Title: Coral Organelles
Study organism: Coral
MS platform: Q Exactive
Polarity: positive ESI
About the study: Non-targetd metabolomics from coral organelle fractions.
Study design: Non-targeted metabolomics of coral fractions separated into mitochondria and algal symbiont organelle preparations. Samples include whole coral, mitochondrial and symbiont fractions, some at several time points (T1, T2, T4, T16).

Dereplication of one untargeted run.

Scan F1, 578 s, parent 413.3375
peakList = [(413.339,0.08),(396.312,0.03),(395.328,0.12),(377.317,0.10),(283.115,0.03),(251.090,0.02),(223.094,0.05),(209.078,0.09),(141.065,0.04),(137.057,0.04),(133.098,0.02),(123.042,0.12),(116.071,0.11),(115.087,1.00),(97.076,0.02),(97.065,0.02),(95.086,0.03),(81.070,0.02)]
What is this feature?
Ion C23H45N2O4+, likely [M+H]+ of C23H44N2O4; structure open. Likely class: Carboxylic acids and derivatives.
Peaks:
m/z 115.087 C5H11N2O+
m/z 116.071 C5H10NO2+
m/z 377.317 C23H41N2O2+ (loss of 2 H2O)
m/z 395.328 C23H43N2O3+ (loss of H2O)
m/z 413.339 precursor

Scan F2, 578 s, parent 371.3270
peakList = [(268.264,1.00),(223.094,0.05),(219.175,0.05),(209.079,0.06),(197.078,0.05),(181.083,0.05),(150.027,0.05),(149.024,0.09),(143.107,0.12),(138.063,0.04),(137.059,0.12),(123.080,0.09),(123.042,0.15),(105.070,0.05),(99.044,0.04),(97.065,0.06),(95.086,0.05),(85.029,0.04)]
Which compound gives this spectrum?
Composition C21H43N2O3+; not identified further.
Peaks:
m/z 85.029 C4H5O2+
m/z 95.086 C7H11+
m/z 97.065 C6H9O+
m/z 99.044 C5H7O2+
m/z 105.070 C8H9+
m/z 123.080 C8H11O+
m/z 137.059 C8H9O2+
m/z 143.107 C8H15O2+
m/z 268.264 C17H34NO+ (loss of C4H9NO2)

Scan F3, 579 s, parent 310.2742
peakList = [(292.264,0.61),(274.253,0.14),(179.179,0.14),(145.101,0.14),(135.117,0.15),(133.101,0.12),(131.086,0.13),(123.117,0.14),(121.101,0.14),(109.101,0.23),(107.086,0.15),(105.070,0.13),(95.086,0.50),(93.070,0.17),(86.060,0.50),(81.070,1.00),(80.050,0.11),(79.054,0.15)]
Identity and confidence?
Composition C19H36NO2+; not identified further.
Peaks:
m/z 79.054 C6H7+
m/z 80.050 C5H6N+
m/z 81.070 C6H9+
m/z 86.060 C4H8NO+
m/z 93.070 C7H9+
m/z 95.086 C7H11+
m/z 105.070 C8H9+
m/z 107.086 C8H11+
m/z 109.101 C8H13+
m/z 121.101 C9H13+ (loss of C10H23NO2)
m/z 123.117 C9H15+ (loss of C10H21NO2)
m/z 131.086 C10H11+ (loss of C9H25NO2)
m/z 133.101 C10H13+ (loss of C9H23NO2)
m/z 135.117 C10H15+ (loss of C9H21NO2)
m/z 145.101 C11H13+ (loss of C8H23NO2)
m/z 179.179 C13H23+ (loss of C6H13NO2)
m/z 274.253 C19H32N+ (loss of 2 H2O)
m/z 292.264 C19H34NO+ (loss of H2O)

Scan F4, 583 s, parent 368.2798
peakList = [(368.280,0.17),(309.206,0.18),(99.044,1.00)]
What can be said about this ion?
Composition C21H38NO4+; not identified further.
Peaks:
m/z 99.044 C5H7O2+
m/z 309.206 C18H29O4+ (loss of C3H9N)
m/z 368.280 precursor

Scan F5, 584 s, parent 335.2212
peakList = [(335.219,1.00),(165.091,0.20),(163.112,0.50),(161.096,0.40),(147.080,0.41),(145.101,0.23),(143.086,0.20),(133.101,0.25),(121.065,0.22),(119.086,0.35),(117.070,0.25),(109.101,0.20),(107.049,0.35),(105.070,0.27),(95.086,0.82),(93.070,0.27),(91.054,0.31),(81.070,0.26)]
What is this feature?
Unassigned.

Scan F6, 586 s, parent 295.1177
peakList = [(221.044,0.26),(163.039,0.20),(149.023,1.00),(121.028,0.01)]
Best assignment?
Ion C15H19O6+, likely [M+H]+ of C15H18O6; structure open. Likely class: Benzene and substituted derivatives.
Peaks:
m/z 149.023 C8H5O3+ (loss of C7H14O3)
m/z 163.039 C9H7O3+ (loss of C6H12O3)
m/z 221.044 C11H9O5+ (loss of C4H10O)

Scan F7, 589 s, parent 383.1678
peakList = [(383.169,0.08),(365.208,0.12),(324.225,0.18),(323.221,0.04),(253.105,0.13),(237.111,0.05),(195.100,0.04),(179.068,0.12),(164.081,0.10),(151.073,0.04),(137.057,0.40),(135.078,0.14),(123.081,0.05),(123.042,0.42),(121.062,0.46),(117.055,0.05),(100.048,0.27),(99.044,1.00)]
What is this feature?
Composition C17H28NaO8+; not identified further. This ion alone may not settle the call.
Peaks:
m/z 99.044 C5H7O2+
m/z 117.055 C5H9O3+
m/z 121.062 C6H10NaO+
m/z 123.042 C5H8NaO2+
m/z 123.081 C8H11O+
m/z 135.078 C7H12NaO+
m/z 137.057 C6H10NaO2+
m/z 151.073 C7H12NaO2+
m/z 179.068 C8H12NaO3+
m/z 195.100 C9H16NaO3+ (loss of C8H12O5)
m/z 237.111 C11H18NaO4+ (loss of C6H10O4)
m/z 253.105 C11H18NaO5+ (loss of C6H10O3)
m/z 383.169 precursor

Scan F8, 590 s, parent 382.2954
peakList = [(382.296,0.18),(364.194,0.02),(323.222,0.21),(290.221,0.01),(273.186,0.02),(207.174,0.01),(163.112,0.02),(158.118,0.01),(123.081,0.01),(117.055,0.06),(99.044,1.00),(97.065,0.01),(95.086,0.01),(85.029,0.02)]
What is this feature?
Composition C22H40NO4+; not identified further.
Peaks:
m/z 99.044 C5H7O2+
m/z 117.055 C5H9O3+
m/z 323.222 C19H31O4+ (loss of C3H9N)
m/z 382.296 precursor

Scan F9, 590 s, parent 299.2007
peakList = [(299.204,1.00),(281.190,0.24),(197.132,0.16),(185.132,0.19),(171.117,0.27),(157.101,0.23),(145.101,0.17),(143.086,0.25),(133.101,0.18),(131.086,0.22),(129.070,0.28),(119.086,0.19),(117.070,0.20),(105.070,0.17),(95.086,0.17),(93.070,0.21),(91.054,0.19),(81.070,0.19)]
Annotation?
No annotation.

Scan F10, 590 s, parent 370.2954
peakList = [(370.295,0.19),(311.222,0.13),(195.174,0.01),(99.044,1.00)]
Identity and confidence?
Composition C21H40NO4+; not identified further.
Peaks:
m/z 99.044 C5H7O2+
m/z 311.222 C18H31O4+ (loss of C3H9N)
m/z 370.295 precursor

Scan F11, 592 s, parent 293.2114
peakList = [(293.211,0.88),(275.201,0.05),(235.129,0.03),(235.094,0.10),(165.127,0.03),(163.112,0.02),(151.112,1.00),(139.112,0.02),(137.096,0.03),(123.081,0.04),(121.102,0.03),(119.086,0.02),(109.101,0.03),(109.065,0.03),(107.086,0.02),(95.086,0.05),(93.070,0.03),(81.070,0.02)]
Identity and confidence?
Composition C18H29O3+; not identified further.
Peaks:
m/z 95.086 C7H11+ (loss of C11H18O3)
m/z 151.112 C10H15O+ (loss of C8H14O2)
m/z 275.201 C18H27O2+ (loss of H2O)
m/z 293.211 precursor

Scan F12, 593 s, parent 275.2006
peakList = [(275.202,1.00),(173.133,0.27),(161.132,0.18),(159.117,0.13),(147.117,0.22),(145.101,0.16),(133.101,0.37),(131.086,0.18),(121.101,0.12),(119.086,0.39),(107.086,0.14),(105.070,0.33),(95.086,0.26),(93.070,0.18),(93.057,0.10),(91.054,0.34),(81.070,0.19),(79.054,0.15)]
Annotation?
No annotation.

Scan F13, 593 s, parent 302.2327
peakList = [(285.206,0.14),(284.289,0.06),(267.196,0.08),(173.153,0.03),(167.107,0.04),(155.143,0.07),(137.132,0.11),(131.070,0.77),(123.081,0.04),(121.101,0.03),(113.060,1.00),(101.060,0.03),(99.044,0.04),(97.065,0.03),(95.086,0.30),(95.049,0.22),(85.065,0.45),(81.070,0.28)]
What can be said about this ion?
Composition C16H32NO4+; not identified further.
Peaks:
m/z 81.070 C6H9+
m/z 85.065 C5H9O+
m/z 95.049 C6H7O+
m/z 95.086 C7H11+
m/z 113.060 C6H9O2+ (loss of C10H23NO2)
m/z 131.070 C6H11O3+ (loss of C10H21NO)
m/z 137.132 C10H17+ (loss of C6H15NO4)
m/z 155.143 C10H19O+ (loss of C6H13NO3)
m/z 267.196 C16H27O3+ (loss of H2O + NH3)
m/z 285.206 C16H29O4+ (loss of NH3)

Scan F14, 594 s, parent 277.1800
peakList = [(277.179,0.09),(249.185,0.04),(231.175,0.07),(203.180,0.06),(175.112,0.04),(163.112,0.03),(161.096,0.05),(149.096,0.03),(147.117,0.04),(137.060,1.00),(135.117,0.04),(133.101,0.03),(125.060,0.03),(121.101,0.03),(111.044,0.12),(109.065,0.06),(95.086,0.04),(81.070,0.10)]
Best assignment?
Composition C17H25O3+; not identified further.
Peaks:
m/z 81.070 C6H9+ (loss of C11H16O3)
m/z 109.065 C7H9O+ (loss of C10H16O2)
m/z 111.044 C6H7O2+ (loss of C11H18O)
m/z 137.060 C8H9O2+ (loss of C9H16O)
m/z 147.117 C11H15+ (loss of C6H10O3)
m/z 161.096 C11H13O+ (loss of C6H12O2)
m/z 175.112 C12H15O+ (loss of C5H10O2)
m/z 203.180 C15H23+ (loss of C2H2O3)
m/z 231.175 C16H23O+ (loss of CH2O2)
m/z 249.185 C16H25O2+ (loss of CO)
m/z 277.179 precursor

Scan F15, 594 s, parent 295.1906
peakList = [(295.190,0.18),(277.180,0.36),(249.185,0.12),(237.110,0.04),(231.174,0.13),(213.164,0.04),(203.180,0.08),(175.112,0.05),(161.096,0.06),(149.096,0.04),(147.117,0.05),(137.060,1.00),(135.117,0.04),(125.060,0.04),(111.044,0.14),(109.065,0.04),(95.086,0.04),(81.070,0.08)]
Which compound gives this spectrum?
Composition C17H27O4+; not identified further.
Peaks:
m/z 81.070 C6H9+
m/z 95.086 C7H11+
m/z 111.044 C6H7O2+ (loss of C11H20O2)
m/z 135.117 C10H15+ (loss of C7H12O4)
m/z 137.060 C8H9O2+ (loss of C9H18O2)
m/z 147.117 C11H15+ (loss of C6H12O4)
m/z 161.096 C11H13O+ (loss of C6H14O3)
m/z 175.112 C12H15O+ (loss of C5H12O3)
m/z 203.180 C15H23+ (loss of C2H4O4)
m/z 231.174 C16H23O+ (loss of CH2O2 + H2O)
m/z 249.185 C16H25O2+ (loss of CH2O2)
m/z 277.180 C17H25O3+ (loss of H2O)
m/z 295.190 precursor

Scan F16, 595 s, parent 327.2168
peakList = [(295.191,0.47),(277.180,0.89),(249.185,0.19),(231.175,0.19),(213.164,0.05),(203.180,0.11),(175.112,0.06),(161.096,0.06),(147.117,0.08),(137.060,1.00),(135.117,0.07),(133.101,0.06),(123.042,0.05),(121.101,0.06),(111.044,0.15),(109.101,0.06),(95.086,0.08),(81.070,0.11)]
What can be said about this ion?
Composition C18H31O5+; not identified further.
Peaks:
m/z 81.070 C6H9+
m/z 95.086 C7H11+
m/z 109.101 C8H13+
m/z 111.044 C6H7O2+
m/z 121.101 C9H13+
m/z 133.101 C10H13+ (loss of C8H18O5)
m/z 135.117 C10H15+ (loss of C8H16O5)
m/z 137.060 C8H9O2+ (loss of C10H22O3)
m/z 147.117 C11H15+ (loss of C7H16O5)
m/z 161.096 C11H13O+ (loss of C7H18O4)
m/z 175.112 C12H15O+ (loss of C6H16O4)
m/z 203.180 C15H23+ (loss of C3H8O5)
m/z 213.164 C16H21+ (loss of C2H10O5)
m/z 231.175 C16H23O+ (loss of C2H8O4)
m/z 249.185 C16H25O2+ (loss of C2H6O3)
m/z 277.180 C17H25O3+ (loss of CH6O2)
m/z 295.191 C17H27O4+ (loss of CH4O)

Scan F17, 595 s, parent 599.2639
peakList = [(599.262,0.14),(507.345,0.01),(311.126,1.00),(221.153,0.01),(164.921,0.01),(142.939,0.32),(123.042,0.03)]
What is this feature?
No annotation.

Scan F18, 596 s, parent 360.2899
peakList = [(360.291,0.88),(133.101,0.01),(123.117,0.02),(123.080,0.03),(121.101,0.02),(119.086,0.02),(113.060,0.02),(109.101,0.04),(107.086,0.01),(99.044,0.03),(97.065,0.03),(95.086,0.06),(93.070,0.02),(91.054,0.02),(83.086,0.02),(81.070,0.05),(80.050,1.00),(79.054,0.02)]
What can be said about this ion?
Ion C23H38NO2+, likely [M]+ of C23H38NO2; structure open.
Peaks:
m/z 80.050 C5H6N+
m/z 81.070 C6H9+
m/z 95.086 C7H11+
m/z 360.291 precursor

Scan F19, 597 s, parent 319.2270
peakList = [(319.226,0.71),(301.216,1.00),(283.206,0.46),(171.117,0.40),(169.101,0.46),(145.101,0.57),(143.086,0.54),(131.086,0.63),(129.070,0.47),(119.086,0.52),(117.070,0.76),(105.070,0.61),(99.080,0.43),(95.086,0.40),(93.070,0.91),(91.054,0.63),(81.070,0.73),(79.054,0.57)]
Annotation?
Composition C20H31O3+; not identified further.
Peaks:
m/z 79.054 C6H7+
m/z 81.070 C6H9+
m/z 91.054 C7H7+
m/z 93.070 C7H9+
m/z 95.086 C7H11+
m/z 99.080 C6H11O+
m/z 105.070 C8H9+
m/z 117.070 C9H9+
m/z 119.086 C9H11+
m/z 129.070 C10H9+ (loss of C10H22O3)
m/z 131.086 C10H11+ (loss of C10H20O3)
m/z 143.086 C11H11+ (loss of C9H20O3)
m/z 145.101 C11H13+ (loss of C9H18O3)
m/z 169.101 C13H13+ (loss of C7H18O3)
m/z 171.117 C13H15+ (loss of C7H16O3)
m/z 283.206 C20H27O+ (loss of 2 H2O)
m/z 301.216 C20H29O2+ (loss of H2O)
m/z 319.226 precursor

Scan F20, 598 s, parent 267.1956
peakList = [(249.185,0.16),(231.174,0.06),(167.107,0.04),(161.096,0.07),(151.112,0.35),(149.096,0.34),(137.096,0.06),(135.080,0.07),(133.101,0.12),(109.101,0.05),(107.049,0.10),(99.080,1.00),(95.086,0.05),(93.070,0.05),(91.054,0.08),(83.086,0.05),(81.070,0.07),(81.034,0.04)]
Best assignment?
Composition C16H27O3+; not identified further.
Peaks:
m/z 81.070 C6H9+ (loss of C10H18O3)
m/z 83.086 C6H11+ (loss of C10H16O3)
m/z 91.054 C7H7+ (loss of C9H20O3)
m/z 93.070 C7H9+ (loss of C9H18O3)
m/z 95.086 C7H11+ (loss of C9H16O3)
m/z 99.080 C6H11O+ (loss of C10H16O2)
m/z 107.049 C7H7O+ (loss of C9H20O2)
m/z 109.101 C8H13+ (loss of C8H14O3)
m/z 133.101 C10H13+ (loss of C6H14O3)
m/z 135.080 C9H11O+ (loss of C7H16O2)
m/z 137.096 C9H13O+ (loss of C7H14O2)
m/z 149.096 C10H13O+ (loss of C6H14O2)
m/z 151.112 C10H15O+ (loss of C6H12O2)
m/z 231.174 C16H23O+ (loss of 2 H2O)
m/z 249.185 C16H25O2+ (loss of H2O)

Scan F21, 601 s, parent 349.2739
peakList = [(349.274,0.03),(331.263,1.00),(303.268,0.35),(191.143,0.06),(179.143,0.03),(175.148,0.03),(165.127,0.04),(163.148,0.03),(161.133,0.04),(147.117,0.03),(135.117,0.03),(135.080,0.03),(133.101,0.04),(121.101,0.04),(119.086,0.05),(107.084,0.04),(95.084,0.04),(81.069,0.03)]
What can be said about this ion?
Composition C22H37O3+; not identified further.
Ranked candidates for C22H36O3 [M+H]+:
CC=Cc1oc(CCCCCCCCCCCCC(=O)O)c(C)c1C (in silico), p=6%
CCCC=Cc1oc(CCCCCCCCCCC(=O)O)c(C)c1C, p=6%
something else, p=88%
Peaks:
m/z 119.086 C9H11+
m/z 133.101 C10H13+
m/z 191.143 C13H19O+ (loss of C9H18O2)
m/z 303.268 C21H35O+ (loss of CH2O2)
m/z 331.263 C22H35O2+ (loss of H2O)
m/z 349.274 precursor

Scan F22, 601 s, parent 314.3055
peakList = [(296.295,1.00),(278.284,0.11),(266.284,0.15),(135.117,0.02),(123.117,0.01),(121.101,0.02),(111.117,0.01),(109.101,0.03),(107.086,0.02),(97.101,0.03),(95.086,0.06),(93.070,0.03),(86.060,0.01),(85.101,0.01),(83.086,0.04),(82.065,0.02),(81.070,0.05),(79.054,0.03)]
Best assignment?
Ion C19H40NO2+, likely [M+H]+ of C19H39NO2; structure open.
Peaks:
m/z 81.070 C6H9+
m/z 95.086 C7H11+
m/z 266.284 C18H36N+ (loss of CH4O2)
m/z 278.284 C19H36N+ (loss of 2 H2O)
m/z 296.295 C19H38NO+ (loss of H2O)

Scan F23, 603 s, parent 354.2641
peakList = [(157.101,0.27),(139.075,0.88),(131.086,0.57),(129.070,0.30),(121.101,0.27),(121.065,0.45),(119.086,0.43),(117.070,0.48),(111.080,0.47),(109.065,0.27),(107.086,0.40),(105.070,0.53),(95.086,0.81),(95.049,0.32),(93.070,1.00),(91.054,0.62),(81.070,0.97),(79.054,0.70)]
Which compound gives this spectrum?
Ion C20H36NO4+, likely [M+NH4]+ of C20H32O4; structure open.
Peaks:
m/z 79.054 C6H7+
m/z 81.070 C6H9+
m/z 91.054 C7H7+
m/z 93.070 C7H9+
m/z 95.049 C6H7O+
m/z 95.086 C7H11+
m/z 105.070 C8H9+
m/z 107.086 C8H11+
m/z 109.065 C7H9O+
m/z 111.080 C7H11O+
m/z 117.070 C9H9+
m/z 119.086 C9H11+
m/z 121.065 C8H9O+
m/z 121.101 C9H13+
m/z 129.070 C10H9+
m/z 131.086 C10H11+
m/z 139.075 C8H11O2+
m/z 157.101 C12H13+ (loss of C8H23NO4)

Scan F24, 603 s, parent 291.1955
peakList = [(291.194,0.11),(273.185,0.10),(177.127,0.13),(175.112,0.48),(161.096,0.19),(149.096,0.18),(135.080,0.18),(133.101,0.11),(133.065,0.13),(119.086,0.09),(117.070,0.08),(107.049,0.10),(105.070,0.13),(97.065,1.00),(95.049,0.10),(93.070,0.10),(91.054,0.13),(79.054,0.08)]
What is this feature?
Composition C18H27O3+; not identified further.
Peaks:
m/z 79.054 C6H7+
m/z 91.054 C7H7+
m/z 93.070 C7H9+ (loss of C11H18O3)
m/z 95.049 C6H7O+ (loss of C12H20O2)
m/z 97.065 C6H9O+ (loss of C12H18O2)
m/z 105.070 C8H9+ (loss of C10H18O3)
m/z 107.049 C7H7O+ (loss of C11H20O2)
m/z 117.070 C9H9+ (loss of C9H18O3)
m/z 119.086 C9H11+ (loss of C9H16O3)
m/z 133.065 C9H9O+ (loss of C9H18O2)
m/z 133.101 C10H13+ (loss of C8H14O3)
m/z 135.080 C9H11O+ (loss of C9H16O2)
m/z 149.096 C10H13O+ (loss of C8H14O2)
m/z 161.096 C11H13O+ (loss of C7H14O2)
m/z 175.112 C12H15O+ (loss of C6H12O2)
m/z 177.127 C12H17O+ (loss of C6H10O2)
m/z 273.185 C18H25O2+ (loss of H2O)
m/z 291.194 precursor

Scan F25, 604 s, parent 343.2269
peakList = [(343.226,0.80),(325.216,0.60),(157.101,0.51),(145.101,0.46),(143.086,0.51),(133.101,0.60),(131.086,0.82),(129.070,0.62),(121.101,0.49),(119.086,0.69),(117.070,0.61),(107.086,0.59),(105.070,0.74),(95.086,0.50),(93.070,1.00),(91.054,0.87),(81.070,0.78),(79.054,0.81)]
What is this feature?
Composition C22H31O3+; not identified further.
Peaks:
m/z 79.054 C6H7+
m/z 81.070 C6H9+
m/z 91.054 C7H7+
m/z 93.070 C7H9+
m/z 95.086 C7H11+
m/z 105.070 C8H9+
m/z 107.086 C8H11+
m/z 117.070 C9H9+
m/z 119.086 C9H11+
m/z 121.101 C9H13+
m/z 129.070 C10H9+
m/z 131.086 C10H11+
m/z 133.101 C10H13+
m/z 143.086 C11H11+
m/z 145.101 C11H13+ (loss of C11H18O3)
m/z 157.101 C12H13+ (loss of C10H18O3)
m/z 325.216 C22H29O2+ (loss of H2O)
m/z 343.226 precursor

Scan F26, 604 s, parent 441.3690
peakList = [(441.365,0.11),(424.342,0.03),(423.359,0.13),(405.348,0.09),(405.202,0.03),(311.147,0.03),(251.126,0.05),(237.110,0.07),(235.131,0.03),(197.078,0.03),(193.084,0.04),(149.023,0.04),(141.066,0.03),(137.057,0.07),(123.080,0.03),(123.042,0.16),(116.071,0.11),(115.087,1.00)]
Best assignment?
Ion C25H49N2O4+, likely [M+H]+ of C25H48N2O4; structure open. Likely class: Carboxylic acids and derivatives.
Peaks:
m/z 115.087 C5H11N2O+
m/z 116.071 C5H10NO2+
m/z 405.348 C25H45N2O2+ (loss of 2 H2O)
m/z 423.359 C25H47N2O3+ (loss of H2O)
m/z 441.365 precursor

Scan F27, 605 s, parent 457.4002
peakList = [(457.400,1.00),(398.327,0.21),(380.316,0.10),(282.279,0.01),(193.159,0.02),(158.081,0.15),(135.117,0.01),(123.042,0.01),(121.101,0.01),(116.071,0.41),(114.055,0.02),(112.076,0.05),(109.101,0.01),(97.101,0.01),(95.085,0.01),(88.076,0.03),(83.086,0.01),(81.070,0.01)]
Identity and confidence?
Composition C26H53N2O4+; not identified further.
Peaks:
m/z 88.076 C4H10NO+
m/z 112.076 C6H10NO+
m/z 116.071 C5H10NO2+
m/z 158.081 C7H12NO3+
m/z 193.159 C13H21O+
m/z 380.316 C23H42NO3+ (loss of C3H11NO)
m/z 398.327 C23H44NO4+ (loss of C3H9N)
m/z 457.400 precursor

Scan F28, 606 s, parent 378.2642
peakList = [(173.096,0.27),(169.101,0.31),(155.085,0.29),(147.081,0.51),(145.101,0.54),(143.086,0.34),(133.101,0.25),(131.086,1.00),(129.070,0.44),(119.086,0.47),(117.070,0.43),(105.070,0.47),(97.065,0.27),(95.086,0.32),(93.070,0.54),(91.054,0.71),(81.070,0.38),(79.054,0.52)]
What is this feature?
Composition C22H36NO4+; not identified further.
Peaks:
m/z 79.054 C6H7+
m/z 81.070 C6H9+
m/z 91.054 C7H7+
m/z 93.070 C7H9+
m/z 95.086 C7H11+
m/z 97.065 C6H9O+
m/z 105.070 C8H9+
m/z 117.070 C9H9+
m/z 119.086 C9H11+
m/z 129.070 C10H9+
m/z 131.086 C10H11+
m/z 133.101 C10H13+
m/z 143.086 C11H11+
m/z 145.101 C11H13+
m/z 147.081 C10H11O+
m/z 155.085 C12H11+
m/z 169.101 C13H13+
m/z 173.096 C12H13O+

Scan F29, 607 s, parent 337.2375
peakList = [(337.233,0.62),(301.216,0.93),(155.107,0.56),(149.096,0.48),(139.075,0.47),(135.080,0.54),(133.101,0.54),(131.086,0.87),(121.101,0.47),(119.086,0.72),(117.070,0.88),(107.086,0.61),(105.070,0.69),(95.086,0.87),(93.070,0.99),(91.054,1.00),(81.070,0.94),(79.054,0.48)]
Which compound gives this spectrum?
Not annotated.
